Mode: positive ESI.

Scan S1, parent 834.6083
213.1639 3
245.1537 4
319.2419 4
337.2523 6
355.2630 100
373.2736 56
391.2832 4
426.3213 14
Composition C48H84NO10+; not identified further. RT 6.0 min.
Peak formulas, by exact mass: 337.2523: C24H33O+; 355.2630: C24H35O2+; 373.2736: C24H37O3+; 426.3213: C24H44NO5+

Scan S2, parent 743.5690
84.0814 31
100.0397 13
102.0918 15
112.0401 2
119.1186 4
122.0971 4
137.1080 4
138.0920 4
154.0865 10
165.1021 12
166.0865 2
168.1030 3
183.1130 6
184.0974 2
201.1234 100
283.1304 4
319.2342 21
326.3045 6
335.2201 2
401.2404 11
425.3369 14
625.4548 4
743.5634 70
Likely formula C38H74N6O8 ([M+H]+, ion C38H75N6O8+). Class: Fatty Acyls. RT 6.0 min.
Structure candidates for C38H74N6O8 [M+H]+, most likely first: 0.30 CC(C)CCCCCCCCCCCC(=O)N(O)CCCCCNC(=O)CCC(=O)N(O)CCCCCNC(=O)CCC(=O)N(O)CCCCCN; 0.70 other
Peak formulas, by exact mass: 84.0814: C5H10N+; 100.0397: C4H6NO2+; 102.0918: C5H12NO+; 154.0865: C8H12NO2+; 165.1021: C9H13N2O+; 183.1130: C9H15N2O2+; 201.1234: C9H17N2O3+; 319.2342: C14H31N4O4+; 326.3045: C20H40NO2+; 401.2404: C18H33N4O6+; 425.3369: C24H45N2O4+; 743.5634: precursor

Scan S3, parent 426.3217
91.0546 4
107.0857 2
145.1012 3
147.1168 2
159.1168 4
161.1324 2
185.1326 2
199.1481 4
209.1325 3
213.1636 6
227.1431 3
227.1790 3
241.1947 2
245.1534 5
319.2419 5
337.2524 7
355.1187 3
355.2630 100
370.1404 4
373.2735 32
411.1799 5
Level 2: cholic acid | C24H40O5 | [M+NH4]+ | OC1CC2CC(O)CCC2(C)C2CC(O)C3(C)C(C(C)CCC(=O)O)CCC3C12. Belongs to Lipids and lipid-like molecules > Steroids and steroid derivatives. RT 6.1 min.
Peak formulas, by exact mass: 91.0546: C7H7+; 107.0857: C8H11+; 145.1012: C11H13+; 147.1168: C11H15+; 159.1168: C12H15+; 161.1324: C12H17+; 185.1326: C14H17+; 199.1481: C15H19+; 209.1325: C16H17+; 213.1636: C16H21+; 227.1431: C16H19O+; 227.1790: C17H23+; 337.2524: C24H33O+ (loss of H11NO4); 355.2630: C24H35O2+ (loss of H9NO3); 373.2735: C24H37O3+ (loss of 2 H2O + NH3)

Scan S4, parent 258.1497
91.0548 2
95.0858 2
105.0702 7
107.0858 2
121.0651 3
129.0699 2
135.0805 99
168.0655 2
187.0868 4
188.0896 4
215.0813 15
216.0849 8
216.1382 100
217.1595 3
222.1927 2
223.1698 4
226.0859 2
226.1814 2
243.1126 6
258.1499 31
Composition C16H20NO2+; not identified further. RT 6.1 min.
Peak formulas, by exact mass: 105.0702: C8H9+; 135.0805: C9H11O+; 216.1382: C14H18NO+ (loss of C2H2O); 258.1499: precursor

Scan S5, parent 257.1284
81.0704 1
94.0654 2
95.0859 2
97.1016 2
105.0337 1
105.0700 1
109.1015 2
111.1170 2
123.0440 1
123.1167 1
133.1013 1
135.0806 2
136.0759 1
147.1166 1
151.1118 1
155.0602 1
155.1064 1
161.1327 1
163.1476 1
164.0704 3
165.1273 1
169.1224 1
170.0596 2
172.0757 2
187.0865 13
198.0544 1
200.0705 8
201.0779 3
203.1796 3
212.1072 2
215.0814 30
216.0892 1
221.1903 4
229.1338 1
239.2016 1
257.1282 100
[M+H]+ of C15H16N2O2. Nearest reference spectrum IPPD-Q, CC(C)NC1=CC(=O)C(Nc2ccccc2)=CC1=O; the fit is partial, so an isomer is as likely. RT 6.1 min.
Peak formulas, by exact mass: 94.0654: C6H8N+; 123.0440: C7H7O2+; 164.0704: C9H10NO2+ (loss of C6H7N); 170.0596: C11H8NO+ (loss of C4H9NO); 172.0757: C11H10NO+ (loss of C4H7NO); 187.0865: C11H11N2O+ (loss of C4H6O); 198.0544: C12H8NO2+ (loss of C3H9N); 200.0705: C12H10NO2+ (loss of C3H7N); 215.0814: C12H11N2O2+ (loss of C3H6); 229.1338: C14H17N2O+ (loss of CO); 257.1282: precursor

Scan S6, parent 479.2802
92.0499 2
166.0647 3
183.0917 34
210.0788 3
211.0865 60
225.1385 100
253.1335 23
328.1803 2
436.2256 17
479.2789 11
Likely formula C31H34N4O ([M+H]+, ion C31H35N4O+). Class: Benzene and substituted derivatives. RT 6.2 min.
Peak formulas, by exact mass: 183.0917: C12H11N2+; 211.0865: C13H11N2O+; 225.1385: C15H17N2+; 253.1335: C16H17N2O+; 436.2256: C28H28N4O+•; 479.2789: precursor

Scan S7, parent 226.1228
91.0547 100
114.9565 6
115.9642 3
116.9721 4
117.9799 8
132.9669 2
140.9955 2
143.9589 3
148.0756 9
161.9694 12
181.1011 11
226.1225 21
Composition C15H16NO+; not identified further. Class: Benzene and substituted derivatives. RT 6.2 min.
Peak formulas, by exact mass: 91.0547: C7H7+; 148.0756: C9H10NO+ (loss of C6H6); 181.1011: C14H13+ (loss of CH3NO); 226.1225: precursor

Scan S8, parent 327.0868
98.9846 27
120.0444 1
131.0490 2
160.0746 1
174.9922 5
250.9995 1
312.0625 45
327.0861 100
Likely formula C18H14O6 ([M+H]+, ion C18H15O6+). RT 6.2 min.
Structure candidates for C18H14O6 [M+H]+, most likely first: 0.12 COc1ccc(-c2cc(=O)c3c(OC)c4c(cc3o2)OCO4)cc1 (in silico); 0.04 Tlatlancuayin, COc1ccccc1-c1coc2cc3c(c(OC)c2c1=O)OCO3; 0.03 Irisolone methyl ether, COc1ccc(-c2coc3cc4c(c(OC)c3c2=O)OCO4)cc1; 0.81 other
Peak formulas, by exact mass: 312.0625: C17H12O6+•; 327.0861: precursor

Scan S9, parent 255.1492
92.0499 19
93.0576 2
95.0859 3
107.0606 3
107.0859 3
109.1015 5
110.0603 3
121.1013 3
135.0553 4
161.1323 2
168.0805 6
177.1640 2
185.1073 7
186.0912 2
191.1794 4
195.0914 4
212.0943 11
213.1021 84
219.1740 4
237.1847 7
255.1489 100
Composition C16H19N2O+; not identified further. RT 6.2 min.
Peak formulas, by exact mass: 92.0499: C6H6N+; 109.1015: C8H13+; 110.0603: C6H8NO+; 135.0553: C7H7N2O+; 168.0805: C12H10N+ (loss of C4H9NO); 185.1073: C12H13N2+ (loss of C4H6O); 195.0914: C13H11N2+ (loss of C3H8O); 212.0943: C13H12N2O+•; 213.1021: C13H13N2O+ (loss of C3H6); 255.1489: precursor

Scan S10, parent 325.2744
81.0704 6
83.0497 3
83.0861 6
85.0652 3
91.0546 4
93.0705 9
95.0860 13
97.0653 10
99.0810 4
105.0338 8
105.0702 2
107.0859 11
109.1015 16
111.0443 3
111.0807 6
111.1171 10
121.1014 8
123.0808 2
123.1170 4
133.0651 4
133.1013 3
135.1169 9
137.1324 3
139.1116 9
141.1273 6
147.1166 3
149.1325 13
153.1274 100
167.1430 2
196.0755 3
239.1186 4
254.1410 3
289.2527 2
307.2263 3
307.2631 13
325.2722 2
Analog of FA 16:1; mass difference +70.0419, +C4H6O. (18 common, 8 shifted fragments) Likely C20H36O3, observed as [M+H]+. Treat the relationship as a lead only. RT 6.2 min.
Peak formulas, by exact mass: 81.0704: C6H9+; 83.0497: C5H7O+; 83.0861: C6H11+; 85.0652: C5H9O+; 91.0546: C7H7+; 93.0705: C7H9+; 95.0860: C7H11+; 97.0653: C6H9O+; 99.0810: C6H11O+; 107.0859: C8H11+; 109.1015: C8H13+; 111.0807: C7H11O+; 111.1171: C8H15+; 121.1014: C9H13+; 123.1170: C9H15+; 135.1169: C10H15+; 137.1324: C10H17+; 139.1116: C9H15O+; 141.1273: C9H17O+; 149.1325: C11H17+; 153.1274: C10H17O+; 167.1430: C11H19O+; 289.2527: C20H33O+ (loss of 2 H2O); 307.2631: C20H35O2+ (loss of H2O); 325.2722: precursor

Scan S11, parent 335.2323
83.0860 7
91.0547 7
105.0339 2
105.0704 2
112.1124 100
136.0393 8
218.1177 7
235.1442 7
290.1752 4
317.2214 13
Likely formula C19H30N2O3 ([M+H]+, ion C19H31N2O3+). RT 6.2 min.
Peak formulas, by exact mass: 83.0860: C6H11+; 91.0547: C7H7+; 112.1124: C7H14N+; 136.0393: C7H6NO2+; 218.1177: C13H16NO2+; 235.1442: C13H19N2O2+; 317.2214: C19H29N2O2+ (loss of H2O)

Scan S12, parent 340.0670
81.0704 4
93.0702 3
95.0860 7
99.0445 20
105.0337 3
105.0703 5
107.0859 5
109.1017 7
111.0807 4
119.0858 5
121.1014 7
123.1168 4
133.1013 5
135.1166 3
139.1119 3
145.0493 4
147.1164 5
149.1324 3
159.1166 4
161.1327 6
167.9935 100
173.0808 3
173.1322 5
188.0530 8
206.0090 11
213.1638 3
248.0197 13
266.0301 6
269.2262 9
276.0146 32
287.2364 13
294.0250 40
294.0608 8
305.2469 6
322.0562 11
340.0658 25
Likely formula C15H17NO4S2 ([M+H]+, ion C15H18NO4S2+). Class: Benzothiazoles. RT 6.3 min.
Peak formulas, by exact mass: 81.0704: C6H9+; 95.0860: C7H11+; 99.0445: C5H7O2+; 105.0703: C8H9+; 107.0859: C8H11+; 109.1017: C8H13+; 111.0807: C7H11O+; 119.0858: C9H11+; 121.1014: C9H13+; 133.1013: C10H13+; 147.1164: C11H15+; 161.1327: C12H17+; 167.9935: C7H6NS2+; 173.1322: C13H17+; 188.0530: C11H10NS+; 206.0090: C10H8NS2+; 248.0197: C12H10NOS2+ (loss of C3H8O3); 266.0301: C12H12NO2S2+ (loss of C3H6O2); 276.0146: C13H10NO2S2+ (loss of C2H8O2); 294.0250: C13H12NO3S2+ (loss of C2H6O); 294.0608: C14H16NO2S2+ (loss of CH2O2); 322.0562: C15H16NO3S2+ (loss of H2O); 340.0658: precursor

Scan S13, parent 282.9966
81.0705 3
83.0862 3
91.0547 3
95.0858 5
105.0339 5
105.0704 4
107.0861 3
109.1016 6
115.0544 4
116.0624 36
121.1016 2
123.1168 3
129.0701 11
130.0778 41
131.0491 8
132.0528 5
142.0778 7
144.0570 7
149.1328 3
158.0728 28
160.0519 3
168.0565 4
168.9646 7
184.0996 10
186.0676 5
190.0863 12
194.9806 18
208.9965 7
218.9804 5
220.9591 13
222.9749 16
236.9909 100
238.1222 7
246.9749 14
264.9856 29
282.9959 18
Likely formula C12H11BrO3 ([M+H]+, ion C12H12BrO3+). RT 6.3 min.
Peak formulas, by exact mass: 105.0339: C7H5O+; 105.0704: C8H9+; 115.0544: C9H7+; 116.0624: C9H8+•; 129.0701: C10H9+; 130.0778: C10H10+•; 131.0491: C9H7O+; 158.0728: C11H10O+•; 168.9646: C7H6Br+; 194.9806: C9H8Br+ (loss of C3H4O3); 208.9965: C10H10Br+ (loss of C2H2O3); 218.9804: C11H8Br+ (loss of CH2O2 + H2O); 220.9591: C10H6BrO+ (loss of C2H6O2); 222.9749: C10H8BrO+ (loss of C2H4O2); 236.9909: C11H10BrO+ (loss of CH2O2); 246.9749: C12H8BrO+ (loss of 2 H2O); 264.9856: C12H10BrO2+ (loss of H2O); 282.9959: precursor

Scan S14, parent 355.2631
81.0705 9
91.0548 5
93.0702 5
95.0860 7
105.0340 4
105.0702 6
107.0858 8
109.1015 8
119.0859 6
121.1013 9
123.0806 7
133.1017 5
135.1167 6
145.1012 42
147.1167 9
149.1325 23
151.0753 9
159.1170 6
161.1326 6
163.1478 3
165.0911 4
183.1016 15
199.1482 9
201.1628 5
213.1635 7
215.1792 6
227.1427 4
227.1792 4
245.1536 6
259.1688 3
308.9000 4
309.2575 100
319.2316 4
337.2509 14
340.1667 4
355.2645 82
Composition C24H35O2+; not identified further. Class: Steroids and steroid derivatives. Possibly formed in the source. RT 6.3 min.
Peak formulas, by exact mass: 81.0705: C6H9+; 91.0548: C7H7+; 93.0702: C7H9+; 95.0860: C7H11+; 105.0340: C7H5O+; 105.0702: C8H9+; 107.0858: C8H11+; 109.1015: C8H13+; 119.0859: C9H11+; 121.1013: C9H13+; 123.0806: C8H11O+; 133.1017: C10H13+; 135.1167: C10H15+; 145.1012: C11H13+; 147.1167: C11H15+; 149.1325: C11H17+; 151.0753: C9H11O2+; 159.1170: C12H15+; 161.1326: C12H17+; 199.1482: C15H19+; 201.1628: C15H21+; 213.1635: C16H21+; 215.1792: C16H23+; 227.1427: C16H19O+; 245.1536: C16H21O2+; 309.2575: C23H33+ (loss of CH2O2); 337.2509: C24H33O+ (loss of H2O); 355.2645: precursor

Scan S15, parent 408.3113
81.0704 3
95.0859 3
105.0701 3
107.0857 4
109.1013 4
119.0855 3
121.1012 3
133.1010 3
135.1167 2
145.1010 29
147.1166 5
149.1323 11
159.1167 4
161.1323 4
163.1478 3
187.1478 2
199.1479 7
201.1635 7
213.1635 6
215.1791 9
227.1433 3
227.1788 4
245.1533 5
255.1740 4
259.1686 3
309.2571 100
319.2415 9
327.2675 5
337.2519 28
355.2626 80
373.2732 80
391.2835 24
Level 3: C24H38O4 | [M+NH4]+ | 12-Ketolithocholic acid or isomer | CC(CCC(=O)O)C1CCC2C3CCC4CC(O)CCC4(C)C3CC(=O)C12C. (Steroids and steroid derivatives). RT 6.3 min.
Peak formulas, by exact mass: 81.0704: C6H9+; 95.0859: C7H11+; 105.0701: C8H9+; 107.0857: C8H11+; 109.1013: C8H13+; 119.0855: C9H11+; 121.1012: C9H13+; 133.1010: C10H13+; 135.1167: C10H15+; 145.1010: C11H13+; 147.1166: C11H15+; 149.1323: C11H17+; 159.1167: C12H15+; 161.1323: C12H17+; 163.1478: C12H19+; 187.1478: C14H19+; 199.1479: C15H19+; 201.1635: C15H21+; 213.1635: C16H21+; 215.1791: C16H23+; 309.2571: C23H33+ (loss of CH9NO4); 337.2519: C24H33O+ (loss of H9NO3); 355.2626: C24H35O2+ (loss of 2 H2O + NH3); 373.2732: C24H37O3+ (loss of H2O + NH3); 391.2835: C24H39O4+ (loss of NH3)

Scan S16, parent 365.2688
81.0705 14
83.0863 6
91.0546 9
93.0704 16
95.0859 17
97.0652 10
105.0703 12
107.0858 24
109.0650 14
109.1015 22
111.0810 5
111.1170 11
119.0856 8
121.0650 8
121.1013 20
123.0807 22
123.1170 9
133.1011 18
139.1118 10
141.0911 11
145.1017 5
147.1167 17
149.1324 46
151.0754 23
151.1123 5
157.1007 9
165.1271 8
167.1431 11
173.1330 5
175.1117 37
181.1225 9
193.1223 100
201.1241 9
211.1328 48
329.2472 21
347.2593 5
Composition C22H37O4+; not identified further. RT 6.4 min.
Peak formulas, by exact mass: 81.0705: C6H9+; 83.0863: C6H11+; 91.0546: C7H7+; 93.0704: C7H9+; 95.0859: C7H11+; 97.0652: C6H9O+; 105.0703: C8H9+; 107.0858: C8H11+; 109.0650: C7H9O+; 109.1015: C8H13+; 111.0810: C7H11O+; 111.1170: C8H15+; 119.0856: C9H11+; 121.0650: C8H9O+; 121.1013: C9H13+; 123.0807: C8H11O+; 123.1170: C9H15+; 133.1011: C10H13+; 139.1118: C9H15O+; 141.0911: C8H13O2+; 145.1017: C11H13+; 147.1167: C11H15+; 149.1324: C11H17+; 151.0754: C9H11O2+; 151.1123: C10H15O+; 157.1007: C12H13+; 165.1271: C11H17O+; 167.1431: C11H19O+; 173.1330: C13H17+; 175.1117: C12H15O+; 181.1225: C11H17O2+; 193.1223: C12H17O2+; 211.1328: C12H19O3+; 329.2472: C22H33O2+ (loss of 2 H2O); 347.2593: C22H35O3+ (loss of H2O)

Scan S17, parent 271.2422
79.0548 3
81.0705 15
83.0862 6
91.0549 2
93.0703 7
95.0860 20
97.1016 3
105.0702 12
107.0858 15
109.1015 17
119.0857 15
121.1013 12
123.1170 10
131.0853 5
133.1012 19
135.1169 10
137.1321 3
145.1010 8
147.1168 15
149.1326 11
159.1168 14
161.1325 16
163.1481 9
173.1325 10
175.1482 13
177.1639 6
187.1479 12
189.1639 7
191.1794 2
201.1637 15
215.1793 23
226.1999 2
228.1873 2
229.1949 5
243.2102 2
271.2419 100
Composition C20H31+; not identified further. RT 6.4 min.
Peak formulas, by exact mass: 79.0548: C6H7+; 81.0705: C6H9+; 83.0862: C6H11+; 91.0549: C7H7+; 93.0703: C7H9+; 95.0860: C7H11+; 97.1016: C7H13+; 105.0702: C8H9+; 107.0858: C8H11+; 109.1015: C8H13+; 119.0857: C9H11+; 121.1013: C9H13+; 123.1170: C9H15+; 131.0853: C10H11+; 133.1012: C10H13+; 135.1169: C10H15+; 137.1321: C10H17+; 145.1010: C11H13+; 147.1168: C11H15+; 149.1326: C11H17+; 159.1168: C12H15+; 161.1325: C12H17+; 163.1481: C12H19+; 173.1325: C13H17+ (loss of C7H14); 175.1482: C13H19+ (loss of C7H12); 177.1639: C13H21+ (loss of C7H10); 187.1479: C14H19+ (loss of C6H12); 189.1639: C14H21+ (loss of C6H10); 191.1794: C14H23+ (loss of C6H8); 201.1637: C15H21+ (loss of C5H10); 215.1793: C16H23+ (loss of C4H8); 229.1949: C17H25+ (loss of C3H6); 243.2102: C18H27+ (loss of C2H4); 271.2419: precursor

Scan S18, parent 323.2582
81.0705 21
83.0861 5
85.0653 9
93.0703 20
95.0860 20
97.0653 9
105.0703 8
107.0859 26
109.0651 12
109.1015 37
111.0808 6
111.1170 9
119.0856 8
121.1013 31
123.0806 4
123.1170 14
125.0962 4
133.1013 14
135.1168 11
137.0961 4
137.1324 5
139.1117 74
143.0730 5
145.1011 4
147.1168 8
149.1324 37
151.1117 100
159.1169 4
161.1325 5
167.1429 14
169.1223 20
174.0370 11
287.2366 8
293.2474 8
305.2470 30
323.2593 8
Level 3: related to FA 18:2;O, with +C2H2 (+26.0157 Da). 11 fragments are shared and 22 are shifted. Likely C20H34O3, observed as [M+H]+. The formula is firmer than the structure. RT 6.4 min.
Peak formulas, by exact mass: 81.0705: C6H9+; 83.0861: C6H11+; 85.0653: C5H9O+; 93.0703: C7H9+; 95.0860: C7H11+; 97.0653: C6H9O+; 105.0703: C8H9+; 107.0859: C8H11+; 109.0651: C7H9O+; 109.1015: C8H13+; 111.0808: C7H11O+; 111.1170: C8H15+; 119.0856: C9H11+; 121.1013: C9H13+; 123.0806: C8H11O+; 123.1170: C9H15+; 125.0962: C8H13O+; 133.1013: C10H13+; 135.1168: C10H15+; 137.0961: C9H13O+; 137.1324: C10H17+; 139.1117: C9H15O+; 145.1011: C11H13+; 147.1168: C11H15+; 149.1324: C11H17+; 151.1117: C10H15O+; 159.1169: C12H15+; 161.1325: C12H17+; 287.2366: C20H31O+ (loss of 2 H2O); 305.2470: C20H33O2+ (loss of H2O); 323.2593: precursor

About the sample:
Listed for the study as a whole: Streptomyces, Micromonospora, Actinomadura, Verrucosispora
MS platform: Q Exactive
Time: 7 days
Medium: medium A1
Extract: ethyl acetate
Material: bacterial culture crude extract
Method: Q Exactive, C18, positive mode
Strain: PTE-031
Study: Bacterial extracts from Spur Estremadura
